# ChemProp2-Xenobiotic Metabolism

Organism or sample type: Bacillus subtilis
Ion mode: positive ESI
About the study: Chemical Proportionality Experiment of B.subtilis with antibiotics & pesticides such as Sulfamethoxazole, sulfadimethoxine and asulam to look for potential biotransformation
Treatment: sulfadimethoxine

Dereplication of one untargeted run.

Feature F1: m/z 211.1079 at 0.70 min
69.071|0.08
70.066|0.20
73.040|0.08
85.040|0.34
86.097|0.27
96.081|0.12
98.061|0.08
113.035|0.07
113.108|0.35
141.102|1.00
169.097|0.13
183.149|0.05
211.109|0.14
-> Ion formula C10H15N2O3+; adduct and structure open. Class: Carboxylic acids and derivatives. Estimated probability 0.99.
Assigned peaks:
- 69.071 C5H9+ (C5H6N2O3 lost)
- 70.066 C4H8N+ (C6H7NO3 lost)
- 73.040 C2H5N2O+ (C8H10O2 lost)
- 85.040 C3H5N2O+ (C7H10O2 lost)
- 86.097 C5H12N+ (C5H3NO3 lost)
- 96.081 C6H10N+ (C4H5NO3 lost)
- 98.061 C5H8NO+ (C5H7NO2 lost)
- 113.035 C4H5N2O2+ (C6H10O lost)
- 113.108 C6H13N2+ (C4H2O3 lost)
- 141.102 C7H13N2O+ (C3H2O2 lost)
- 169.097 C8H13N2O2+ (C2H2O lost)
- 211.109 precursor

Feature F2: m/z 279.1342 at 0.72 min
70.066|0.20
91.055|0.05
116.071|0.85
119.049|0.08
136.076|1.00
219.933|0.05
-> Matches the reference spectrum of tyrosyl-proline. Formula C14H18N2O4, ion [M+H]+, structure C1CCC(C(=O)O)N1C(=O)C(N)Cc1ccc(O)cc1. (Organic acids and derivatives > Carboxylic acids and derivatives).
Assigned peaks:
- 70.066 C4H8N+ pyrrolinium (proline/pyrrolidine immonium)
- 91.055 C7H7+ benzyl/tropylium
- 116.071 C5H10NO2+ (piece *N1CCCC1C(=O)O)
- 119.049 C8H7O+ (C6H12N2O3 lost)
- 136.076 C8H10NO+ tyrosine immonium

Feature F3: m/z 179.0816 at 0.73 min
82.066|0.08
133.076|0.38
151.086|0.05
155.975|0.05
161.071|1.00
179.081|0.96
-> Ion formula C9H11N2O2+; adduct and structure open. Estimated probability 1.00.
Assigned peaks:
- 82.066 C5H8N+ (C4H3NO2 lost)
- 133.076 C8H9N2+ (CH2O2 lost)
- 151.086 C8H11N2O+ (CO lost)
- 161.071 C9H9N2O+ (H2O lost)
- 179.081 precursor

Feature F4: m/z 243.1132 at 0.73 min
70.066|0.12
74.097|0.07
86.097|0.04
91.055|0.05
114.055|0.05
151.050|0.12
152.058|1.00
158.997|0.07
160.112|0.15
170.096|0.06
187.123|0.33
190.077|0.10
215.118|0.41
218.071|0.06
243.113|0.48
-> Ion formula C14H15N2O2+; adduct and structure open. Estimated probability 1.00.
Chance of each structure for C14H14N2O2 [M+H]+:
- cyclo(6,7-en-Pro-Phe), O=C1NC(Cc2ccccc2)C(=O)N2CCC=C12, p=0.35
- something else, p=0.65
Assigned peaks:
- 70.066 C4H8N+ (C10H7NO2 lost)
- 91.055 C7H7+ (C7H8N2O2 lost)
- 114.055 C5H8NO2+ (C9H7N lost)
- 151.050 C7H7N2O2+ (C7H8 lost)
- 152.058 C7H8N2O2+•
- 160.112 C11H14N+ (C3HNO2 lost)
- 170.096 C12H12N+ (C2H3NO2 lost)
- 187.123 C12H15N2+ (C2O2 lost)
- 215.118 C13H15N2O+ (CO lost)
- 243.113 precursor

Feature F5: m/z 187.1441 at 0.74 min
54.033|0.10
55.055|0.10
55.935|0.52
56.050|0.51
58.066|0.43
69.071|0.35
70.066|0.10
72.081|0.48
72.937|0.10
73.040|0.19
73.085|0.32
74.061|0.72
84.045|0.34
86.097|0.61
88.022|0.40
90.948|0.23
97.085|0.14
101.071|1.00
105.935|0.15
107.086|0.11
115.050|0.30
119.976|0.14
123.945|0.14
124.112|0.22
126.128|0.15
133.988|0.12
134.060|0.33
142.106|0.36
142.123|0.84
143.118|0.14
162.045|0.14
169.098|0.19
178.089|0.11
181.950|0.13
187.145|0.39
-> Ion formula C9H19N2O2+; adduct and structure open. Estimated probability 0.98.
Assigned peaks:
- 55.055 C4H7+ (C5H12N2O2 lost)
- 56.050 C3H6N+ (C6H13NO2 lost)
- 58.066 C3H8N+ (C6H11NO2 lost)
- 69.071 C5H9+ (C4H10N2O2 lost)
- 70.066 C4H8N+ (C5H11NO2 lost)
- 72.081 C4H10N+ (C5H9NO2 lost)
- 73.040 C2H5N2O+ (C7H14O lost)
- 74.061 C3H8NO+ (C6H11NO lost)
- 84.045 C4H6NO+ (C5H13NO lost)
- 86.097 C5H12N+ (C4H7NO2 lost)
- 101.071 C4H9N2O+ (C5H10O lost)
- 107.086 C8H11+ (CH8N2O2 lost)
- 115.050 C4H7N2O2+ (C5H12 lost)
- 124.112 C8H14N+ (CH5NO2 lost)
- 126.128 C8H16N+ (CH3NO2 lost)
- 142.123 C8H16NO+ (CH3NO lost)
- 143.118 C7H15N2O+ (C2H4O lost)
- 187.145 precursor

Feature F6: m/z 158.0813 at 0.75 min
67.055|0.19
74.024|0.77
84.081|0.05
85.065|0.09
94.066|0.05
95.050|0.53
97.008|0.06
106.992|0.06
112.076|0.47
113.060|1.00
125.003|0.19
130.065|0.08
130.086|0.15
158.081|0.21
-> Ion formula C7H12NO3+; adduct and structure open. Estimated probability 0.98.
Assigned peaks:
- 67.055 C5H7+ (C2H5NO3 lost)
- 74.024 C2H4NO2+ (C5H8O lost)
- 84.081 C5H10N+ (C2H2O3 lost)
- 85.065 C5H9O+ (C2H3NO2 lost)
- 94.066 C6H8N+ (CH2O2 + H2O lost)
- 95.050 C6H7O+ (CH5NO2 lost)
- 112.076 C6H10NO+ (CH2O2 lost)
- 113.060 C6H9O2+ (CH3NO lost)
- 130.086 C6H12NO2+ (CO lost)
- 158.081 precursor

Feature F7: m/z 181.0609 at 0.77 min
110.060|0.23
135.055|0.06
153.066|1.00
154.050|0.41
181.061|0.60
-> Ion formula C8H9N2O3+; adduct and structure open. Estimated probability 0.99.
Assigned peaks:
- 110.060 C6H8NO+ (C2HNO2 lost)
- 135.055 C7H7N2O+ (CH2O2 lost)
- 153.066 C7H9N2O2+ (CO lost)
- 154.050 C7H8NO3+ (HCN lost)
- 181.061 precursor

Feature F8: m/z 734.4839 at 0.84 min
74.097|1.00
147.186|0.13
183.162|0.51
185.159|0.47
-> No confident match or formula.

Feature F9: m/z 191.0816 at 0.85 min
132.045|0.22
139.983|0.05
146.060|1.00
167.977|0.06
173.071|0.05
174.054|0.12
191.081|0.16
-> Ion formula C10H11N2O2+; adduct and structure open. Estimated probability 1.00.
Chance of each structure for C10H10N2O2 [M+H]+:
- 2-(2-hydroxy-3H-indol-3-yl)acetamide, NC(=O)CC1C(O)=Nc2ccccc21, p=0.18
- 2-hydroxy-3,4-dihydroquinoline-4-carboxamide, NC(=O)C1CC(O)=Nc2ccccc21, p=0.05
- something else, p=0.77
Assigned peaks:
- 132.045 C8H6NO+ (C2H5NO lost)
- 146.060 C9H8NO+ (CH3NO lost)
- 173.071 C10H9N2O+ (H2O lost)
- 174.054 C10H8NO2+ (NH3 lost)
- 191.081 precursor

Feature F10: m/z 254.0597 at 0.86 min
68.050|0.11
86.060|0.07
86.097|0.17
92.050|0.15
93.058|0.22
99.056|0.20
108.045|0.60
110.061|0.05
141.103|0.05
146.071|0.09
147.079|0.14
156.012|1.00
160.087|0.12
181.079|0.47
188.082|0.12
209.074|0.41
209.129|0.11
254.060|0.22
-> Likely formula C10H11N3O3S ([M+H]+, ion C10H12N3O3S+). Class: Benzene and substituted derivatives. Estimated probability 0.95.
Assigned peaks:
- 68.050 C4H6N+ (C6H6N2O3S lost)
- 86.060 C4H8NO+ (C6H4N2O2S lost)
- 92.050 C6H6N+ (C4H6N2O3S lost)
- 93.058 C6H7N+•
- 99.056 C4H7N2O+ (C6H5NO2S lost)
- 108.045 C6H6NO+ (C4H6N2O2S lost)
- 110.061 C6H8NO+ (C4H4N2O2S lost)
- 146.071 C8H8N3+ (C2H4O3S lost)
- 147.079 C8H9N3+•
- 156.012 C6H6NO2S+ (C4H6N2O lost)
- 160.087 C9H10N3+ (CH2O3S lost)
- 188.082 C10H10N3O+ (H2O2S lost)
- 254.060 precursor

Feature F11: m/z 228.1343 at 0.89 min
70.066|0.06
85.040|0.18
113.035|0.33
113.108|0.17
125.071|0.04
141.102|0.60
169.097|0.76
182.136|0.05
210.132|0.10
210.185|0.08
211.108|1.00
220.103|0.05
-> Likely formula C10H17N3O3 ([M+H]+, ion C10H18N3O3+). Estimated probability 0.88.
Chance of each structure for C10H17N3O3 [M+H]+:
- Cordycedipeptide A, CCC(C)C1NC(=O)C(CC(N)=O)NC1=O, p=0.39
- CC(C)CC1NC(=O)C(CC(N)=O)NC1=O, p=0.20
- something else, p=0.41
Assigned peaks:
- 70.066 C4H8N+ (C6H10N2O3 lost)
- 85.040 C3H5N2O+ (C7H13NO2 lost)
- 113.035 C4H5N2O2+ (C6H13NO lost)
- 113.108 C6H13N2+ (C4H5NO3 lost)
- 125.071 C6H9N2O+ (C4H9NO2 lost)
- 141.102 C7H13N2O+ (C3H5NO2 lost)
- 169.097 C8H13N2O2+ (C2H5NO lost)
- 211.108 C10H15N2O3+ (NH3 lost)

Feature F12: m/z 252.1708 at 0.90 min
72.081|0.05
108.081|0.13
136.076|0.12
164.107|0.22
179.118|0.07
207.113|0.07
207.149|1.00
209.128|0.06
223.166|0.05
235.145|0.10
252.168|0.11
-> Ion formula C13H22N3O2+; adduct and structure open. This ion alone may not settle the call. Estimated probability 0.97.
Assigned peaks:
- 72.081 C4H10N+ (C9H12N2O2 lost)
- 108.081 C7H10N+ (C6H12N2O2 lost)
- 136.076 C8H10NO+ (C5H12N2O lost)
- 164.107 C10H14NO+ (C3H8N2O lost)
- 179.118 C10H15N2O+ (C3H7NO lost)
- 207.113 C11H15N2O2+ (C2H7N lost)
- 207.149 C12H19N2O+ (CH3NO lost)
- 209.128 C11H17N2O2+ (C2H5N lost)
- 235.145 C13H19N2O2+ (NH3 lost)

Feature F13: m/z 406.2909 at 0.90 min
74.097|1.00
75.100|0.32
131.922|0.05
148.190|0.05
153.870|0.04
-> Not annotated.

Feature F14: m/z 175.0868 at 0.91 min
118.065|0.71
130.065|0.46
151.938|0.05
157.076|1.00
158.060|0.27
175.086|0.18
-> Likely formula C10H10N2O ([M+H]+, ion C10H11N2O+). Estimated probability 1.00.
Chance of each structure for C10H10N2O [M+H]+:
- 2-amino-1-(1H-indol-3-yl)ethanone, NCC(=O)c1c[nH]c2ccccc12, p=0.33
- something else, p=0.67
Assigned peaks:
- 118.065 C8H8N+ (C2H3NO lost)
- 130.065 C9H8N+ (CH3NO lost)
- 157.076 C10H9N2+ (H2O lost)
- 158.060 C10H8NO+ (NH3 lost)
- 175.086 precursor

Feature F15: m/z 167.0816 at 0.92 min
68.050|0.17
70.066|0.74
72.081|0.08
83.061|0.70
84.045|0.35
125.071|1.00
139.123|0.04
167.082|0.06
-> Ion formula C8H11N2O2+; adduct and structure open. Estimated probability 0.99.
Assigned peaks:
- 68.050 C4H6N+ (C4H5NO2 lost)
- 70.066 C4H8N+ (C4H3NO2 lost)
- 83.061 C4H7N2+ (C4H4O2 lost)
- 84.045 C4H6NO+ (C4H5NO lost)
- 125.071 C6H9N2O+ (C2H2O lost)
- 167.082 precursor

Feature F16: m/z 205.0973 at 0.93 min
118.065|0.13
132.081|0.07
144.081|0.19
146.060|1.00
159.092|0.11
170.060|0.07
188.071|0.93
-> [M+H]+, C11H12N2O2, NC(Cc1c[nH]c2ccccc12)C(=O)O, Tryptophan [level 2] Alternative with the same formula: O=C(O)CNCc1c[nH]c2ccccc12. Compound class: Indoles and derivatives.
Assigned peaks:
- 118.065 C8H8N+ (C3H5NO2 lost)
- 132.081 C9H10N+ (C2H3NO2 lost)
- 144.081 C10H10N+ (CH3NO2 lost)
- 146.060 C9H8NO+ (C2H5NO lost)
- 159.092 C10H11N2+ (CH2O2 lost)
- 170.060 C11H8NO+ (H2O + NH3 lost)
- 188.071 C11H10NO2+ (NH3 lost)

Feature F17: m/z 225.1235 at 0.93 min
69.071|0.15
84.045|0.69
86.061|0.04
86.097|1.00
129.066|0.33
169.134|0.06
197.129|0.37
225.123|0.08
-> Ion formula C11H17N2O3+; adduct and structure open. Class: Carboxylic acids and derivatives. Estimated probability 1.00.
Assigned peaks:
- 69.071 C5H9+ (C6H8N2O3 lost)
- 84.045 C4H6NO+ (C7H11NO2 lost)
- 86.061 C4H8NO+ (C7H9NO2 lost)
- 86.097 C5H12N+ (C6H5NO3 lost)
- 129.066 C5H9N2O2+ (C6H8O lost)
- 169.134 C9H17N2O+ (C2O2 lost)
- 197.129 C10H17N2O2+ (CO lost)
- 225.123 precursor

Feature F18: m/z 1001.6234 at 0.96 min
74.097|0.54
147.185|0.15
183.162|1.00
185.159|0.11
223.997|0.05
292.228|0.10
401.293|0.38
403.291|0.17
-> No annotation.
